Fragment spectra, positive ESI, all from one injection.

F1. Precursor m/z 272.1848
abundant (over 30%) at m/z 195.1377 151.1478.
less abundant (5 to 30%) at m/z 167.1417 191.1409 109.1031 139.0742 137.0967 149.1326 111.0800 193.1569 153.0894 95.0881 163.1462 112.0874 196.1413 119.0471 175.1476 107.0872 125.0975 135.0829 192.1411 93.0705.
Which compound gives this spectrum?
Likely formula C14H22O4 ([M+NH4]+, ion C14H26NO4+). Estimated probability 0.94. Eluted at 424 s.
Peak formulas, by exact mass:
- m/z 195.1377 C12H19O2+ (loss of C2H7NO2)
- m/z 175.1476 C13H19+ (loss of CH7NO4)
- m/z 167.1417 C11H19O+
- m/z 151.1478 C11H19+
- m/z 149.1326 C11H17+
- m/z 139.0742 C8H11O2+
- m/z 137.0967 C9H13O+
- m/z 111.0800 C7H11O+
- m/z 93.0705 C7H9+

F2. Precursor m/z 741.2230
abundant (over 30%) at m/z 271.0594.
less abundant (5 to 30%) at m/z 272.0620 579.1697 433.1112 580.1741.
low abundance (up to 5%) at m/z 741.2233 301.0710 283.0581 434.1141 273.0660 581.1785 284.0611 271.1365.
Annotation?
Ion formula C33H41O19+; adduct and structure open. Class: Flavonoids. Estimated probability 1.00. Eluted at 234 s.
Peak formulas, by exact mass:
- m/z 741.2233 C33H41O19+ precursor
- m/z 579.1697 C27H31O14+
- m/z 433.1112 C21H21O10+
- m/z 271.0594 C15H11O5+
Chance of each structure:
- Pelargonidin 3-robinobioside-5-glucoside, CC1OC(OCC2OC(Oc3cc4c(OC5OC(CO)C(O)C(O)C5O)cc(O)cc4[o+]c3-c3ccc(O)cc3)C(O)C(O)C2O)C(O)C(O)C1O as [M]+ (15%)
- CC1OC(OC2C(Oc3cc(O)c4c(=O)cc(-c5ccc(OC6OC(CO)C(O)C(O)C6O)cc5)oc4c3)OC(CO)C(O)C2O)C(O)C(O)C1O as [M+H]+ (6%)
- CC1OC(OCC2OC(Oc3cc4c(O)cc(OC5OC(CO)C(O)C(O)C5O)cc4[o+]c3-c3ccc(O)cc3)C(O)C(O)C2O)C(O)C(O)C1O as [M]+ (3%)
- something else (76%)

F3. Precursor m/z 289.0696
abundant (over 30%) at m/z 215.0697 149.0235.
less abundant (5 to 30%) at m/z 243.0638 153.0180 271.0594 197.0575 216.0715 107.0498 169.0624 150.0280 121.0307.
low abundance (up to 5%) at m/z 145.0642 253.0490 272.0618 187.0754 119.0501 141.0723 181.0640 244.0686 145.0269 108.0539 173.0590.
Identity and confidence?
Ion formula C15H13O6+; adduct and structure open. Another ion of the same compound would help confirm this. Estimated probability 0.93. Eluted at 271 s.
Peak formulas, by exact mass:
- m/z 271.0594 C15H11O5+ (loss of H2O)
- m/z 253.0490 C15H9O4+ (loss of 2 H2O)
- m/z 243.0638 C14H11O4+ (loss of CH2O2)
- m/z 215.0697 C13H11O3+ (loss of C2H2O3)
- m/z 153.0180 C7H5O4+
- m/z 149.0235 C8H5O3+
- m/z 145.0642 C10H9O+
- m/z 107.0498 C7H7O+

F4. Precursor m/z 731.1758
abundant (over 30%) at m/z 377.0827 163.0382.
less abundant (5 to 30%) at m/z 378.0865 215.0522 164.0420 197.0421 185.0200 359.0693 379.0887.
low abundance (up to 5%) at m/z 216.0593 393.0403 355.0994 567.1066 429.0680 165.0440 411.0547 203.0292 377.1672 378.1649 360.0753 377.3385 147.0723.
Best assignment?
Ion formula C32H36NaO18+; adduct and structure open. Class: Organooxygen compounds. Estimated probability 1.00. Eluted at 218 s.
Peak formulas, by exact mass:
- m/z 215.0522 C7H12NaO6+
- m/z 197.0421 C7H10NaO5+
- m/z 185.0200 C9H6NaO3+
- m/z 163.0382 C9H7O3+

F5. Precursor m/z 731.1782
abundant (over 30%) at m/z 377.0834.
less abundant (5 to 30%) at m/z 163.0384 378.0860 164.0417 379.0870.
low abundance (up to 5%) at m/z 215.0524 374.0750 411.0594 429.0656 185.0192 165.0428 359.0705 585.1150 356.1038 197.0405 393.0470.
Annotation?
Ion formula C32H36NaO18+; adduct and structure open. Class: Organooxygen compounds. Estimated probability 1.00. Eluted at 250 s.
Peak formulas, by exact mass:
- m/z 215.0524 C7H12NaO6+
- m/z 163.0384 C9H7O3+

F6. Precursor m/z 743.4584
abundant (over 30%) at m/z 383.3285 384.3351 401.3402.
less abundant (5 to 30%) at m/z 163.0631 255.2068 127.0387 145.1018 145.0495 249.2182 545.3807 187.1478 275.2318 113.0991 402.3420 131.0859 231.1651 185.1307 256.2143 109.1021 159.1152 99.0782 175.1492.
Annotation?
Ion formula C39H67O13+; adduct and structure open. Class: Steroids and steroid derivatives. Estimated probability 0.97. Eluted at 398 s.
Peak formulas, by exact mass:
- m/z 545.3807 C33H53O6+
- m/z 401.3402 C27H45O2+
- m/z 383.3285 C27H43O+
- m/z 187.1478 C14H19+
- m/z 175.1492 C13H19+
- m/z 145.1018 C11H13+
- m/z 145.0495 C6H9O4+
- m/z 131.0859 C10H11+
- m/z 127.0387 C6H7O3+
- m/z 109.1021 C8H13+

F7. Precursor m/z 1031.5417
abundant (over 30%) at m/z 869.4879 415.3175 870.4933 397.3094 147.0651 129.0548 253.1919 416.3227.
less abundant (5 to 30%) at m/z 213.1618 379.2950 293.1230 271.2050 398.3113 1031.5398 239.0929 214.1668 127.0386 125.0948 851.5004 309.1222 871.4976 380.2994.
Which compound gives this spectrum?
Ion formula C51H83O21+; adduct and structure open. Class: Steroids and steroid derivatives. Estimated probability 1.00. Eluted at 355 s.
Peak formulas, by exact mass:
- m/z 1031.5398 C51H83O21+ precursor
- m/z 870.4933 C45H74O16+•
- m/z 869.4879 C45H73O16+
- m/z 851.5004 C42H75O17+
- m/z 415.3175 C27H43O3+
- m/z 397.3094 C27H41O2+
- m/z 293.1230 C12H21O8+
- m/z 271.2050 C19H27O+
- m/z 239.0929 C12H15O5+
- m/z 147.0651 C6H11O4+
- m/z 129.0548 C6H9O3+
- m/z 127.0386 C6H7O3+
- m/z 125.0948 C8H13O+

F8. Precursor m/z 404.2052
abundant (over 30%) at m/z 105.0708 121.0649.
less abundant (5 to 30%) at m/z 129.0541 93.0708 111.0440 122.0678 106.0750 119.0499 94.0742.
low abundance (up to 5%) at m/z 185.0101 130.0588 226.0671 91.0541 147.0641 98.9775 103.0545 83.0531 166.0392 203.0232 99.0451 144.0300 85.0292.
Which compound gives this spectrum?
Likely formula C22H26O6 ([M+NH4]+, ion C22H30NO6+). Estimated probability 0.97. Eluted at 443 s.
Peak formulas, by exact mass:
- m/z 129.0541 C6H9O3+
- m/z 121.0649 C8H9O+
- m/z 119.0499 C8H7O+
- m/z 111.0440 C6H7O2+
- m/z 105.0708 C8H9+
- m/z 93.0708 C7H9+
Chance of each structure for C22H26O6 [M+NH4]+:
- Cc1ccc(C2OC3COC(c4ccc(C)cc4)OC3C(C(O)CO)O2)cc1 (46%)
- Cc1ccc(C2OCC(C(O)C(O)C3COC(c4ccc(C)cc4)O3)O2)cc1 (8%)
- Cc1ccccc1C1OC2COC(c3ccccc3C)OC2C(C(O)CO)O1 (5%)
- Cc1ccc(C2OCC(C3OC(c4ccc(C)cc4)OC3C(O)CO)O2)cc1 (5%)
- something else (36%)

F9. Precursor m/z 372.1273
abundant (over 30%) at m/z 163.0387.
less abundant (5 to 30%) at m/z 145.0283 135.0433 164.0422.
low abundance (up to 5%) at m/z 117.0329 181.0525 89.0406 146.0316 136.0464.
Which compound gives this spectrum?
Likely formula C16H18O9 ([M+NH4]+, ion C16H22NO9+). Class: Cinnamic acids and derivatives. Estimated probability 1.00. Eluted at 248 s.
Peak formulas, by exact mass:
- m/z 163.0387 C9H7O3+
- m/z 145.0283 C9H5O2+
- m/z 135.0433 C8H7O2+
Chance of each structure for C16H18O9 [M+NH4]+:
- Chlorogenic Acid, O=C(C=Cc1ccc(O)c(O)c1)OC1CC(O)(C(=O)O)CC(O)C1O (10%)
- something else (90%)

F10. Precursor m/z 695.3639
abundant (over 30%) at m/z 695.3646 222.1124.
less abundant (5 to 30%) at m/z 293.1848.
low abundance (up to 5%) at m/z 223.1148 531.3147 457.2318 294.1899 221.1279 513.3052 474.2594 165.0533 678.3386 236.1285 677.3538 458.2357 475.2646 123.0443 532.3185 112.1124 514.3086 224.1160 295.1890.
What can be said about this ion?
Likely formula C37H50N4O9 ([M+H]+, ion C37H51N4O9+). Class: Phenols. Estimated probability 0.99. Eluted at 291 s.
Peak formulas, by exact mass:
- m/z 695.3646 C37H51N4O9+ precursor
- m/z 474.2594 C25H36N3O6+
- m/z 293.1848 C16H25N2O3+
- m/z 222.1124 C12H16NO3+
- m/z 221.1279 C12H17N2O2+
Chance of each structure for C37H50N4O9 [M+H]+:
- NCCCN(CCCCN(CCCNC(=O)CCc1ccc(O)c(O)c1)C(=O)CCc1ccc(O)c(O)c1)C(=O)CCc1ccc(O)c(O)c1 (19%)
- O=C(CCc1ccc(O)c(O)c1)NCCCNCCCCN(CCCNC(=O)CCc1ccc(O)c(O)c1)C(=O)CCc1ccc(O)c(O)c1 (in silico) (19%)
- something else (62%)

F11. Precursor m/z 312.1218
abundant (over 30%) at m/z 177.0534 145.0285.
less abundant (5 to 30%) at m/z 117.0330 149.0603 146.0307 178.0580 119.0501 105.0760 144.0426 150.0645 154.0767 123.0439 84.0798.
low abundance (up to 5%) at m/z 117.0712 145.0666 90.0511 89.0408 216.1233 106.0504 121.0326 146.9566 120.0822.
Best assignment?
Ion formula C18H18NO4+; adduct and structure open. Estimated probability 1.00. Eluted at 307 s.
Peak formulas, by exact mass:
- m/z 177.0534 C10H9O3+
- m/z 149.0603 C9H9O2+
- m/z 145.0285 C9H5O2+
- m/z 123.0439 C7H7O2+
- m/z 119.0501 C8H7O+
- m/z 117.0330 C8H5O+
- m/z 84.0798 C5H10N+

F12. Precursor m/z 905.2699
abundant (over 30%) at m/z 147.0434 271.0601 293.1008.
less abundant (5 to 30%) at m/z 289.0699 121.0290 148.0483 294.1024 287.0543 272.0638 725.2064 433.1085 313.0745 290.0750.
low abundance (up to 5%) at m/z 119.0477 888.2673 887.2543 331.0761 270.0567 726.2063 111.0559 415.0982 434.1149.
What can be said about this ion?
Likely formula C42H48O22 ([M+H]+, ion C42H49O22+). Estimated probability 0.90. Eluted at 297 s.
Peak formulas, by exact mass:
- m/z 725.2064 C36H37O16+
- m/z 433.1085 C28H17O5+
- m/z 313.0745 C10H17O11+
- m/z 293.1008 C15H17O6+
- m/z 289.0699 C15H13O6+
- m/z 287.0543 C15H11O6+
- m/z 271.0601 C15H11O5+
- m/z 147.0434 C9H7O2+
- m/z 121.0290 C7H5O2+
Chance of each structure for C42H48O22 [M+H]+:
- CC1OC(OCC2OC(OC3=C(c4ccc(O)c(O)c4)OC4=CC(O)C=C(OC5OC(CO)C(O)C(O)C5O)C4=C3)C(O)C(O)C2O)C(O)C(O)C1OC(=O)C=Cc1ccc(O)cc1 (in silico) (13%)
- something else (87%)

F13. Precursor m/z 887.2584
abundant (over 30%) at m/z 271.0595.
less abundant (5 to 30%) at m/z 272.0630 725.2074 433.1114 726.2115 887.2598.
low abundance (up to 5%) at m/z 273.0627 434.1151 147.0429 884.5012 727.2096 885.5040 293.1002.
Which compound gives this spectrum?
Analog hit: a known compound | COc1cc(-c2[o+]c3cccc(OC4OC(CO)C(O)C(O)C4O)c3cc2OC2OC(COC3OC(C)C(OC(=O)C=Cc4ccc(O)cc4)C(O)C3O)C(O)C(O)C2O)cc(O)c1O | [M]+ | delta -30.0106 | -CH2O. That gives C42H47O21+. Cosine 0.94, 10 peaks. Eluted at 291 s.
Peak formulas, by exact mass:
- m/z 887.2598 C42H47O21+ precursor
- m/z 725.2074 C36H37O16+
- m/z 433.1114 C21H21O10+
- m/z 293.1002 C15H17O6+
- m/z 271.0595 C15H11O5+
- m/z 147.0429 C9H7O2+

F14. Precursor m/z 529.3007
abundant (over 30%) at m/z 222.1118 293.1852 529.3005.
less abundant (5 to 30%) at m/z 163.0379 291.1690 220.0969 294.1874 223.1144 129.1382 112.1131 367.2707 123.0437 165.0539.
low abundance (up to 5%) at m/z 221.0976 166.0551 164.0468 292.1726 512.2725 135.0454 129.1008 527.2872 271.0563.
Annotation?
Likely formula C28H40N4O6 ([M+H]+, ion C28H41N4O6+). Class: Phenols. Estimated probability 0.97. Eluted at 239 s.
Peak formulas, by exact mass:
- m/z 529.3005 C28H41N4O6+ precursor
- m/z 367.2707 C19H35N4O3+
- m/z 293.1852 C16H25N2O3+
- m/z 291.1690 C16H23N2O3+
- m/z 222.1118 C12H16NO3+
- m/z 220.0969 C12H14NO3+
- m/z 165.0539 C9H9O3+
- m/z 163.0379 C9H7O3+
- m/z 129.1382 C7H17N2+
- m/z 123.0437 C7H7O2+
- m/z 112.1131 C7H14N+

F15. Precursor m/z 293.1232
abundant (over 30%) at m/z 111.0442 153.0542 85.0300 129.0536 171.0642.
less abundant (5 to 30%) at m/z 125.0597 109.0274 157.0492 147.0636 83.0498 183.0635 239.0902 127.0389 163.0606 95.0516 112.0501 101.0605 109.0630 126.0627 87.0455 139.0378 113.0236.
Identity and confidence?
Ion formula C12H21O8+; adduct and structure open. Estimated probability 1.00. Eluted at 348 s.
Peak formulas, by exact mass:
- m/z 239.0902 C12H15O5+ (loss of 3 H2O)
- m/z 183.0635 C9H11O4+
- m/z 171.0642 C8H11O4+
- m/z 163.0606 C6H11O5+
- m/z 157.0492 C7H9O4+
- m/z 153.0542 C8H9O3+
- m/z 139.0378 C7H7O3+
- m/z 129.0536 C6H9O3+
- m/z 127.0389 C6H7O3+
- m/z 125.0597 C7H9O2+
- m/z 113.0236 C5H5O3+
- m/z 111.0442 C6H7O2+
- m/z 109.0274 C6H5O2+
- m/z 101.0605 C5H9O2+
- m/z 83.0498 C5H7O+

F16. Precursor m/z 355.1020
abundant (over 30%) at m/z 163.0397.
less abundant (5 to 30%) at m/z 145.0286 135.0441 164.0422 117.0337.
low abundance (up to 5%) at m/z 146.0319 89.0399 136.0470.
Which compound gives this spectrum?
[M+H]+, C16H18O9, C1(OC(=O)C=Cc2ccc(O)c(O)c2)CC(O)(C(=O)O)CC(O)C1O, Chlorogenic Acid [level 2] The spectrum does not separate it from Cryptochlorogenic acid (O=C(C=Cc1ccc(O)c(O)c1)OC1C(O)CC(O)(C(=O)O)CC1O). Belongs to Organic oxygen compounds / Organooxygen compounds. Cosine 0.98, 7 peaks. Eluted at 248 s.
Peak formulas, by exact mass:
- m/z 163.0397 C9H7O3+
- m/z 145.0286 C9H5O2+
- m/z 135.0441 C8H7O2+
- m/z 117.0337 C8H5O+

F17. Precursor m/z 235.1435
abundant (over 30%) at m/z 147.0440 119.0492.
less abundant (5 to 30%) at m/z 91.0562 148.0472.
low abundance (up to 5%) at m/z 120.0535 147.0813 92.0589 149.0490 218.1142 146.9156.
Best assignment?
Neutral formula C13H18N2O2 ([M+H]+); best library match Coumaroyl putrescin, SMILES NCCCCNC(=O)C=Cc1ccc(O)cc1. (Phenylpropanoids and polyketides > Cinnamic acids and derivatives). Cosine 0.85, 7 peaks. Eluted at 232 s.
Peak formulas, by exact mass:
- m/z 147.0440 C9H7O2+ coumaroyl acylium
- m/z 119.0492 C8H7O+ (*C=Cc1ccc(O)cc1)

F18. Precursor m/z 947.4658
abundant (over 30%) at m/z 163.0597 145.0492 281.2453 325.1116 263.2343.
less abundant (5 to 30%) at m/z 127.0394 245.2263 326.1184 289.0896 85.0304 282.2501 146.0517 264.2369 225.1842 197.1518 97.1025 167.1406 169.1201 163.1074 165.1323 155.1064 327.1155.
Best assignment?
Ion formula C42H75O23+; adduct and structure open. Estimated probability 0.98. Eluted at 389 s.
Peak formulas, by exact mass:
- m/z 325.1116 C12H21O10+
- m/z 289.0896 C12H17O8+
- m/z 281.2453 C18H33O2+
- m/z 245.2263 C18H29+
- m/z 225.1842 C14H25O2+
- m/z 163.0597 C6H11O5+
- m/z 155.1064 C9H15O2+
- m/z 145.0492 C6H9O4+
- m/z 127.0394 C6H7O3+

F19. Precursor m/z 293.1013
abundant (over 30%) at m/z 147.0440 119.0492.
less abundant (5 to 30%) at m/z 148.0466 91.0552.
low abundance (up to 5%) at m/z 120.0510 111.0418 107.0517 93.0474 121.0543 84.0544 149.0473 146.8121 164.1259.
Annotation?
Ion formula C15H17O6+; adduct and structure open. Class: Cinnamic acids and derivatives. Estimated probability 0.99. Eluted at 278 s.
Peak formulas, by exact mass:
- m/z 147.0440 C9H7O2+
- m/z 119.0492 C8H7O+
- m/z 91.0552 C7H7+

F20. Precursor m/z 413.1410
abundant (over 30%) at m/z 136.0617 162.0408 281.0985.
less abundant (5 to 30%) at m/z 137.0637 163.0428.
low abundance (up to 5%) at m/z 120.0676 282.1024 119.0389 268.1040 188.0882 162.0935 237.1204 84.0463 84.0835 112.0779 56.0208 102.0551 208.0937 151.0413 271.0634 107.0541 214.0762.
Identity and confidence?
Formula C15H20N6O8, ion [M+H]+. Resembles N6-Threonylcarbamoyladenosine (C(NC(=O)Nc1ncnc2c1ncn2C1OC(CO)C(O)C1O)(C(=O)O)C(C)O) but not peak for peak; possibly an isomer. Belongs to Purine nucleosides. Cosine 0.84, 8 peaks. Eluted at 244 s.
Peak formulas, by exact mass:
- m/z 281.0985 C10H13N6O4+
- m/z 162.0408 C6H4N5O+
- m/z 136.0617 C5H6N5+
- m/z 102.0551 C4H8NO2+

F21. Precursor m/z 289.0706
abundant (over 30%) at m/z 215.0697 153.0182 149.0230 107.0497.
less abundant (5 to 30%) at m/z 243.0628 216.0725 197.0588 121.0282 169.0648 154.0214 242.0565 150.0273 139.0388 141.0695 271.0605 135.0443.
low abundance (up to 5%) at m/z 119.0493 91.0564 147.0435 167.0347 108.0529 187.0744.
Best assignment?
Level 2: Dihydrokaempferol | C15H12O6 | [M+H]+ | O=C1c2c(O)cc(O)cc2OC(c2ccc(O)cc2)C1O Could also be O=C1C(O)c2c(O)cc(O)cc2OC1c1ccc(O)cc1. Compound class: Phenylpropanoids and polyketides > Flavonoids. Eluted at 327 s.
Peak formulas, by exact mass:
- m/z 271.0605 C15H11O5+ (loss of H2O)
- m/z 215.0697 C13H11O3+ (loss of C2H2O3)
- m/z 197.0588 C13H9O2+ (loss of C2H4O4)
- m/z 187.0744 C12H11O2+
- m/z 169.0648 C12H9O+
- m/z 167.0347 C8H7O4+
- m/z 153.0182 C7H5O4+
- m/z 149.0230 C8H5O3+
- m/z 147.0435 C9H7O2+
- m/z 139.0388 C7H7O3+
- m/z 135.0443 C8H7O2+
- m/z 121.0282 C7H5O2+
- m/z 119.0493 C8H7O+
- m/z 107.0497 C7H7O+

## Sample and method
Species: Solanum tuberosum
Mass spectrometer: maXis Impact
Strain: All Red
Material: potato tuber
Treatment: raw (unprocessed)
Flesh color: Red
Method: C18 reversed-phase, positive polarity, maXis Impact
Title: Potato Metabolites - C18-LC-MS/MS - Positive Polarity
Keywords: Potato metabolites
Repository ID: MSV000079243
